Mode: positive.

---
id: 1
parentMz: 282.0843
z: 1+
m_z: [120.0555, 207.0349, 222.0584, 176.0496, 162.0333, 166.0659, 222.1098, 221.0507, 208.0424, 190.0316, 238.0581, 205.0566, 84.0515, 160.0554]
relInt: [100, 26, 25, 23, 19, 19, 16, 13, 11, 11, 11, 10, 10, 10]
ann: ["C6H6N3+ (C10H4F2 lost)", null, "C14H7FN2+•", null, null, "C12H8N+ (C4H2F2N2 lost)", null, null, null, null, null, "C11H7F2N2+ (C5H3N lost)", null, "C10H7FN+ (C6H3FN2 lost)"]
Call: C16H10F2N3+ fits the precursor and fragments; [M+H]+ of C16H9F2N3. Structure not assigned. Observed at 2.4 min.

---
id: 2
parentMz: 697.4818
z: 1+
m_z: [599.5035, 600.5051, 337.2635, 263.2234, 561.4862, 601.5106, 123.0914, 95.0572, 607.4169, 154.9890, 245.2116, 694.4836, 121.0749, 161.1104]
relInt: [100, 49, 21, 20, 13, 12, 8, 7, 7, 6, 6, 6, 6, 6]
ann: ["C39H67O4+ (H3PO4 lost)", null, null, null, "C36H65O4+ (C3H5O4P lost)", null, null, null, null, "C6H4O3P+", "C14H29O3+", null, null, null]
Call: C39H70O8P+; most likely C39H69O8P as [M+H]+. No structure assigned. Likely class: Glycerophospholipids. Observed at 6.1 min.

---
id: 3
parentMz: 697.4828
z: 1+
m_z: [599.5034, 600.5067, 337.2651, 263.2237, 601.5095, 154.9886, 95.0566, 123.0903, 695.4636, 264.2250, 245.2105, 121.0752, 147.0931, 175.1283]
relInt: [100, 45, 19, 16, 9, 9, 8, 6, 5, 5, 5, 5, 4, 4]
ann: ["C39H67O4+ (H3PO4 lost)", null, null, null, null, "C6H4O3P+", null, null, null, null, "C14H29O3+", null, null, null]
Call: C39H70O8P+; most likely C39H69O8P as [M+H]+. No structure assigned. Likely class: Glycerophospholipids. Observed at 5.9 min.

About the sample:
Species named by the depositors: Several mushrooms species
Instrument: impact HD
Study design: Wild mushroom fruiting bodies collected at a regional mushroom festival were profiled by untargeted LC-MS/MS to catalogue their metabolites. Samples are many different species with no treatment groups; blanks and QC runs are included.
Sample: setting: wild collected, mushroom festival, rural; extract: methanol; material: mushroom fruiting body tissue
Title: Mount Pisgah Mushrooms 2019 Samples
